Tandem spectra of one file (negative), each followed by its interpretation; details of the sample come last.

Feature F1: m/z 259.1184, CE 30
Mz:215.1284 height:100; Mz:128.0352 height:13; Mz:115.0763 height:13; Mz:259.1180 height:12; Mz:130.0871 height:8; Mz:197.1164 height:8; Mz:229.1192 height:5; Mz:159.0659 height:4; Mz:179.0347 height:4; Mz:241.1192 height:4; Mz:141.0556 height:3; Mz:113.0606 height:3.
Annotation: Likely formula C12H20O6 ([M-H]-, ion C12H19O6-). (p = 0.95). It comes off at 204 s.
Annotated peaks: 259.1180: C12H19O6- precursor; 215.1284: C11H19O4- (loss of CO2); 179.0347: C9H7O4- (loss of C3H12O2); 159.0659: C7H11O4- (loss of C5H8O2); 115.0763: C6H11O2- (loss of C6H8O4)

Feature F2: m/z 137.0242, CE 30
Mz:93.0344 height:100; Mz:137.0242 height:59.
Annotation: The ion is C7H5O3-. Possibly formed in the source. (p = 1.00). It comes off at 201 s.
Annotated peaks: 137.0242: C7H5O3- precursor; 93.0344: C6H5O- (loss of CO2)

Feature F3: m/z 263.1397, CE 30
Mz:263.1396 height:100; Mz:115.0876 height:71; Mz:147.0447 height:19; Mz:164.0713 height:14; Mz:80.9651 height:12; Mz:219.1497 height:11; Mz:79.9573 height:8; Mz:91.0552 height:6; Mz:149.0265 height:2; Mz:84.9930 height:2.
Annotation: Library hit: Valylphenylalanine; C14H20N2O3; [M-H]-; CC(C)C(N)C(=O)NC(Cc1ccccc1)C(=O)O. Regioisomers cannot be ruled out by MS2. It comes off at 203 s.
Annotated peaks: 263.1396: C14H19N2O3- precursor; 219.1497: C13H19N2O- (loss of CO2); 164.0713: C9H10NO2- from *NC(Cc1ccccc1)C(=O)O; 147.0447: C9H7O2- from *C(Cc1ccccc1)C(=O)O; 115.0876: C5H11N2O- from *NC(=O)C(N)C(C)C; 91.0552: C7H7- from *Cc1ccccc1

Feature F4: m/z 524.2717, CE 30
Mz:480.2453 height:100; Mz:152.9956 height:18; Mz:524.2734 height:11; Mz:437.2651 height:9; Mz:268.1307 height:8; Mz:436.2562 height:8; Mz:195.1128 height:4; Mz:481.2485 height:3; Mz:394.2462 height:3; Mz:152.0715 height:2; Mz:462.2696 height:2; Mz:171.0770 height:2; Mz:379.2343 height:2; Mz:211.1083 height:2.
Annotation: Likely formula C24H39N5O8 ([M-H]-, ion C24H38N5O8-). (p = 0.96). It comes off at 201 s.
Annotated peaks: 524.2734: C24H38N5O8- precursor; 480.2453: C22H34N5O7- (loss of C2H4O); 437.2651: C23H37N2O6- (loss of CHN3O2); 436.2562: C21H34N5O5- (loss of C3H4O3); 195.1128: C10H15N2O2-

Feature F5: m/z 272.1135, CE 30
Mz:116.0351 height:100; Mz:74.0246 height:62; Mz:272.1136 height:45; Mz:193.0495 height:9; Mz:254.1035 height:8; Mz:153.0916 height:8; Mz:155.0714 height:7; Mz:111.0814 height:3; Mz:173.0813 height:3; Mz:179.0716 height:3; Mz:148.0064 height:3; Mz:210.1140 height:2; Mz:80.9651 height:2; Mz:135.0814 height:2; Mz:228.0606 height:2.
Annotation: Likely formula C12H19NO6 ([M-H]-, ion C12H18NO6-). Class: Carboxylic acids and derivatives. (p = 0.99). It comes off at 203 s.
Annotated peaks: 272.1136: C12H18NO6- precursor; 254.1035: C12H16NO5- (loss of H2O); 193.0495: C10H9O4- (loss of C2H9NO2); 155.0714: C8H11O3- (loss of C4H7NO3); 153.0916: C9H13O2- (loss of C3H5NO4); 116.0351: C4H6NO3- (loss of C8H12O3); 74.0246: C2H4NO2- (loss of C10H14O4)

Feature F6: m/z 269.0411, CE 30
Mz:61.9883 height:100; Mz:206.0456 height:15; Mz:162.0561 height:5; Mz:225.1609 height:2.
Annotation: The ion is C10H9N2O7-. (p = 0.98). It comes off at 201 s.
Annotated peaks: 162.0561: C9H8NO2- (loss of CHNO5)

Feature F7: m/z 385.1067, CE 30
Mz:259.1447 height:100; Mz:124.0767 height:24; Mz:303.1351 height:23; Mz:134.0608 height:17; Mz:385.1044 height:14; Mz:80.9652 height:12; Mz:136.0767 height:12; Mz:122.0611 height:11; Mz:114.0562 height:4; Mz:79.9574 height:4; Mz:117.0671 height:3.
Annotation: Ion C16H21N2O7S-; neutral C16H22N2O7S, RDBE 7; structure open. It comes off at 201 s.
Annotated peaks: 385.1044: C16H21N2O7S- precursor; 303.1351: C16H19N2O4- (loss of H2O3S); 259.1447: C15H19N2O2- (loss of CH2O5S); 136.0767: C8H10NO-; 134.0608: C8H8NO-; 124.0767: C7H10NO-; 122.0611: C7H8NO-; 80.9652: HO3S-

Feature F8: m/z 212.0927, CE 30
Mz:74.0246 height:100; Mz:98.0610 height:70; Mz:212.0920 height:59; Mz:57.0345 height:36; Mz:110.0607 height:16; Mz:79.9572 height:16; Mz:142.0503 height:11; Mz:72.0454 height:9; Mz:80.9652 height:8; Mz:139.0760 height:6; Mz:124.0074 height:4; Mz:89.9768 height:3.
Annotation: The ion is C10H14NO4-. Class: Carboxylic acids and derivatives. Possibly formed in the source. (p = 1.00). It comes off at 201 s.
Annotated peaks: 212.0920: C10H14NO4- precursor; 142.0503: C6H8NO3- (loss of C4H6O); 139.0760: C8H11O2- (loss of C2H3NO2); 110.0607: C6H8NO- (loss of C4H6O3); 98.0610: C5H8NO- (loss of C5H6O3); 74.0246: C2H4NO2- (loss of C8H10O2); 72.0454: C3H6NO- (loss of C7H8O3); 57.0345: C3H5O- (loss of C7H9NO3)

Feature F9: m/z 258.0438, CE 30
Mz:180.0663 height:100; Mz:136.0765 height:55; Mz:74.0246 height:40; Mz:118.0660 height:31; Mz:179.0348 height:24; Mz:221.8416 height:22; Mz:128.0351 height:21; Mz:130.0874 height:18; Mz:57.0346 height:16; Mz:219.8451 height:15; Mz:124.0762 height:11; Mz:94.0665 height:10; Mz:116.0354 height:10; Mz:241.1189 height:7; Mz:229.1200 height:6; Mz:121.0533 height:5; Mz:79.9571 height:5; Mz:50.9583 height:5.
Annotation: Likely formula C10H13NO5S ([M-H]-, ion C10H12NO5S-). (p = 0.95). It comes off at 199 s.
Annotated peaks: 180.0663: C9H10NO3- (loss of CH2O2S); 179.0348: C9H7O4- (loss of CH5NOS); 136.0765: C8H10NO- (loss of C2H2O4S); 128.0351: C5H6NO3- (loss of C5H6O2S); 124.0762: C7H10NO- (loss of C3H2O4S); 118.0660: C8H8N- (loss of C2H4O5S); 116.0354: C4H6NO3- (loss of C6H6O2S); 94.0665: C6H8N- (loss of C4H4O5S); 74.0246: C2H4NO2- (loss of C8H8O3S); 57.0346: C3H5O-

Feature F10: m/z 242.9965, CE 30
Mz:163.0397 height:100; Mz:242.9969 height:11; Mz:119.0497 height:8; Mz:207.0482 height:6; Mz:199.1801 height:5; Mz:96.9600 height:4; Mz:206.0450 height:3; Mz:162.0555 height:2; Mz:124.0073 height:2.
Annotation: Likely formula C9H8O6S ([M-H]-, ion C9H7O6S-). Class: Cinnamic acids and derivatives. (p = 0.97). It comes off at 203 s.
Annotated peaks: 242.9969: C9H7O6S- precursor; 163.0397: C9H7O3- (loss of SO3); 119.0497: C8H7O- (loss of CO5S); 96.9600: HO4S- (loss of C9H6O2)

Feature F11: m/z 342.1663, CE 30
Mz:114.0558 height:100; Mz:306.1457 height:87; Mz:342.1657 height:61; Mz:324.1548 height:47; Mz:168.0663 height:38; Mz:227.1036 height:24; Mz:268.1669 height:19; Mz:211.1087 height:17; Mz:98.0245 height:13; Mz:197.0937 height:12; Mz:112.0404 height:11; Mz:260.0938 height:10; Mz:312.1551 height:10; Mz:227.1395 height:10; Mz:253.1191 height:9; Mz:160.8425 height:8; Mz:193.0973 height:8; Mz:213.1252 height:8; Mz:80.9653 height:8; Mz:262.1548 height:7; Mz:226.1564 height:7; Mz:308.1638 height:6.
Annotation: Likely formula C15H25N3O6 ([M-H]-, ion C15H24N3O6-). Class: Carboxylic acids and derivatives. (p = 0.90). It comes off at 200 s.
Annotated peaks: 342.1657: C15H24N3O6- precursor; 324.1548: C15H22N3O5- (loss of H2O); 312.1551: C14H22N3O5- (loss of CH2O); 306.1457: C15H20N3O4- (loss of 2 H2O); 268.1669: C13H22N3O3- (loss of C2H2O3); 262.1548: C14H20N3O2- (loss of CH4O4); 253.1191: C12H17N2O4- (loss of C3H7NO2); 227.1395: C11H19N2O3- (loss of C4H5NO3); 227.1036: C10H15N2O4- (loss of C5H9NO2); 226.1564: C11H20N3O2- (loss of C4H4O4); 211.1087: C10H15N2O3- (loss of C5H9NO3); 197.0937: C9H13N2O3- (loss of C6H11NO3); 193.0973: C10H13N2O2- (loss of C5H11NO4); 168.0663: C8H10NO3- (loss of C7H14N2O3); 114.0558: C5H8NO2-; 112.0404: C5H6NO2-; 98.0245: C4H4NO2-

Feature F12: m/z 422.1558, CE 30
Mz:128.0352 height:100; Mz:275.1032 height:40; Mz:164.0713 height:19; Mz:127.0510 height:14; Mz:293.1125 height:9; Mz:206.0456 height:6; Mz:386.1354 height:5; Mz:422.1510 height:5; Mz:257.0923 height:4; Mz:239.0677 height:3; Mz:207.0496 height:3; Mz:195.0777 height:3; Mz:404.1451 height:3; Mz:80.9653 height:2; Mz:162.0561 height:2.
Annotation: The ion is C19H24N3O8-. Class: Carboxylic acids and derivatives. (p = 1.00). It comes off at 202 s.
Annotated peaks: 422.1510: C19H24N3O8- precursor; 386.1354: C19H20N3O6- (loss of 2 H2O); 275.1032: C14H15N2O4- (loss of C5H9NO4); 257.0923: C14H13N2O3- (loss of C5H11NO5); 206.0456: C10H8NO4-; 164.0713: C9H10NO2-; 128.0352: C5H6NO3-; 127.0510: C5H7N2O2-

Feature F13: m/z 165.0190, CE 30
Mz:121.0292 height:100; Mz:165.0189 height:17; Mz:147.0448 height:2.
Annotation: Likely formula C8H6O4 ([M-H]-, ion C8H5O4-). (p = 0.90). It comes off at 202 s.
Annotated peaks: 165.0189: C8H5O4- precursor; 121.0292: C7H5O2- (loss of CO2)

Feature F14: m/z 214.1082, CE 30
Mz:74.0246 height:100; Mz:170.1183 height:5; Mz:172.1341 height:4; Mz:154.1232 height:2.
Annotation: Likely formula C10H17NO4 ([M-H]-, ion C10H16NO4-). Class: Carboxylic acids and derivatives. (p = 0.90). It comes off at 202 s.
Annotated peaks: 170.1183: C9H16NO2- (loss of CO2); 74.0246: C2H4NO2- (loss of C8H12O2)

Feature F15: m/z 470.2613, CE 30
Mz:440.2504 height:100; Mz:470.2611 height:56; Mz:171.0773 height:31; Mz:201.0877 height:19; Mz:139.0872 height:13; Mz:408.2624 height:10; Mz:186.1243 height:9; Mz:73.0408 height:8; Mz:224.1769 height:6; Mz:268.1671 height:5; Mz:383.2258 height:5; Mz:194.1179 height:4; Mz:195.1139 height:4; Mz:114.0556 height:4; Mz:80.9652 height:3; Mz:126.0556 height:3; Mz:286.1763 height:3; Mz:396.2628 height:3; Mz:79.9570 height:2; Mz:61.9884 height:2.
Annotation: Likely formula C21H37N5O7 ([M-H]-, ion C21H36N5O7-). (p = 0.99). It comes off at 204 s.
Annotated peaks: 470.2611: C21H36N5O7- precursor; 440.2504: C20H34N5O6- (loss of CH2O); 224.1769: C12H22N3O-; 201.0877: C8H13N2O4-; 195.1139: C10H15N2O2-; 194.1179: C11H16NO2-; 186.1243: C8H16N3O2-; 171.0773: C7H11N2O3-; 139.0872: C7H11N2O-; 73.0408: C2H5N2O-

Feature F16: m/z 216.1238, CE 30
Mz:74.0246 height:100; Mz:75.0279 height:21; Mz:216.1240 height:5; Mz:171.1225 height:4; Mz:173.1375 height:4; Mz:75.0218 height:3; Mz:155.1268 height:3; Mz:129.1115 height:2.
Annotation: The ion is C10H18NO4-. Class: Carboxylic acids and derivatives. (p = 1.00). It comes off at 203 s.
Annotated peaks: 216.1240: C10H18NO4- precursor; 74.0246: C2H4NO2- (loss of C8H14O2)

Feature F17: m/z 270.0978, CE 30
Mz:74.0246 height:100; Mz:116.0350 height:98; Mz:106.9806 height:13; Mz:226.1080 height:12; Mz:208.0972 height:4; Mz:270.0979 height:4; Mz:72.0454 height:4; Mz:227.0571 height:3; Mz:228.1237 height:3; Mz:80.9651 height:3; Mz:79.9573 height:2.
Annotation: Likely formula C12H17NO6 ([M-H]-, ion C12H16NO6-). Class: Carboxylic acids and derivatives. (p = 0.98). It comes off at 205 s.
Annotated peaks: 270.0979: C12H16NO6- precursor; 226.1080: C11H16NO4- (loss of CO2); 116.0350: C4H6NO3- (loss of C8H10O3); 74.0246: C2H4NO2- (loss of C10H12O4)

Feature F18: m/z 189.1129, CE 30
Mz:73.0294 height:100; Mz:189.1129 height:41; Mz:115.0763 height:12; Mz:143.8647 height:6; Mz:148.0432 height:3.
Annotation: The ion is C9H17O4-. (p = 1.00). It comes off at 202 s.
Annotated peaks: 189.1129: C9H17O4- precursor; 115.0763: C6H11O2- (loss of C3H6O2); 73.0294: C3H5O2- (loss of C6H12O2)

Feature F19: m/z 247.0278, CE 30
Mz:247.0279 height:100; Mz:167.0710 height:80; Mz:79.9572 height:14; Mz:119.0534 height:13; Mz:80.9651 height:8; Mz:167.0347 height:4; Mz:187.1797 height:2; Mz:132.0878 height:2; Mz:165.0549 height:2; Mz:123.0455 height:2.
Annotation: Likely formula C9H12O6S ([M-H]-, ion C9H11O6S-). Class: Organic sulfuric acids and derivatives. (p = 0.99). It comes off at 200 s.
Annotated peaks: 247.0279: C9H11O6S- precursor; 167.0710: C9H11O3- (loss of SO3); 167.0347: C8H7O4- (loss of CH4O2S); 80.9651: HO3S- (loss of C9H10O3)

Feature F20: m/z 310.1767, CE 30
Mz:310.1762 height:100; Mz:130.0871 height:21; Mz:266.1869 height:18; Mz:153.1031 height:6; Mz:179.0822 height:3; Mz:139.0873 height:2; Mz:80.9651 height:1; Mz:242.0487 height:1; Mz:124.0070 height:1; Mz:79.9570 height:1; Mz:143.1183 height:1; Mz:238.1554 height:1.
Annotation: Likely formula C15H25N3O4 ([M-H]-, ion C15H24N3O4-). (p = 0.99). It comes off at 199 s.
Annotated peaks: 310.1762: C15H24N3O4- precursor; 266.1869: C14H24N3O2- (loss of CO2); 179.0822: C9H11N2O2- (loss of C6H13NO2); 153.1031: C8H13N2O- (loss of C7H11NO3); 139.0873: C7H11N2O- (loss of C8H13NO3); 130.0871: C6H12NO2- (loss of C9H12N2O2)

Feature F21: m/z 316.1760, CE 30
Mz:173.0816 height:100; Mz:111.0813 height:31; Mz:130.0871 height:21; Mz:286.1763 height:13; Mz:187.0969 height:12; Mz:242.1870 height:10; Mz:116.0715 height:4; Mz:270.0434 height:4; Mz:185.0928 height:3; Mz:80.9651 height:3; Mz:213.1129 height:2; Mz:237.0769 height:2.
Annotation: Likely formula C15H27NO6 ([M-H]-, ion C15H26NO6-). (p = 0.97). It comes off at 202 s.
Annotated peaks: 187.0969: C9H15O4- (loss of C6H11NO2); 173.0816: C8H13O4- (loss of C7H13NO2); 130.0871: C6H12NO2- (loss of C9H14O4); 116.0715: C5H10NO2-; 111.0813: C7H11O-

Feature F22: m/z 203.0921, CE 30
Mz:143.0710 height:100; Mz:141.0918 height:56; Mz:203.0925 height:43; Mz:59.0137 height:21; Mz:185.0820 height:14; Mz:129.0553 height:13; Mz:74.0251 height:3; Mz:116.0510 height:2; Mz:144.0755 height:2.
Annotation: The ion is C9H15O5-. Class: Hydroxy acids and derivatives. (p = 1.00). It comes off at 204 s.
Annotated peaks: 203.0925: C9H15O5- precursor; 185.0820: C9H13O4- (loss of H2O); 143.0710: C7H11O3- (loss of C2H4O2); 141.0918: C8H13O2- (loss of CH2O3); 129.0553: C6H9O3- (loss of C3H6O2); 59.0137: C2H3O2- (loss of C7H12O3)

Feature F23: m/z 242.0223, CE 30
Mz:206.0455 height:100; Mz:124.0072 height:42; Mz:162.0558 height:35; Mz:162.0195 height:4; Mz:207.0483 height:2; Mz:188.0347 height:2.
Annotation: The ion is C10H9ClNO4-. (p = 0.99). It comes off at 201 s.
Annotated peaks: 206.0455: C10H8NO4- (loss of HCl); 162.0558: C9H8NO2- (loss of CHClO2)

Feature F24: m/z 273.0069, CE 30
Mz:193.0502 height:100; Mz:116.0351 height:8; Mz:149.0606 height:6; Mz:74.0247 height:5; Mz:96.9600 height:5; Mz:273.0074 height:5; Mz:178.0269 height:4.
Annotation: Likely formula C10H10O7S ([M-H]-, ion C10H9O7S-). Class: Cinnamic acids and derivatives. (p = 0.99). It comes off at 204 s.
Possible structures for C10H10O7S [M-H]- (probability): ferulic acid 4-sulfate, COc1cc(C=CC(=O)O)ccc1OS(=O)(=O)O 0.48; Isoferulic acid 3-sulfate, COc1ccc(C=CC(=O)O)cc1OS(=O)(=O)O 0.09; something else 0.43
Annotated peaks: 273.0074: C10H9O7S- precursor; 193.0502: C10H9O4- (loss of SO3); 149.0606: C9H9O2- (loss of CO5S); 96.9600: HO4S- (loss of C10H8O3)

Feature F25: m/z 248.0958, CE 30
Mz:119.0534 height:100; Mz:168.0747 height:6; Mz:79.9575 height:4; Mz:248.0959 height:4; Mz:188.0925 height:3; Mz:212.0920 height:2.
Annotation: Likely formula C10H19NO4S ([M-H]-, ion C10H18NO4S-). Class: Carboxylic acids and derivatives. (p = 0.97). It comes off at 201 s.
Possible structures for C10H19NO4S [M-H]- (probability): N-acetylfelinine*, CC(=O)NC(CSC(C)(C)CCO)C(=O)O 0.15; 2-acetamido-3-(5-hydroxypentylsulfanyl)propanoic acid, CC(=O)NC(CSCCCCCO)C(=O)O (in silico) 0.03; something else 0.82
Annotated peaks: 248.0959: C10H18NO4S- precursor; 119.0534: C5H11OS- (loss of C5H7NO3)

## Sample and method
Source: Mus musculus
Mass spectrometer: Thermo Orbitrap Exploris 120
Study design: Young mice were gavaged with sodium fluoride at low or high dose or with saline for 8 weeks to test how fluoride affects the intestinal barrier and gut microbiota. Ileal contents were profiled by untargeted metabolomics to link metabolite changes to barrier and cytoskeleton effects.
Run details: dose: 0 mg/kg; extract: 80% methanol-water; time: 8 weeks; material: ileal contents; strain: C57BL/6J; treatment: saline control (gavage)
Study: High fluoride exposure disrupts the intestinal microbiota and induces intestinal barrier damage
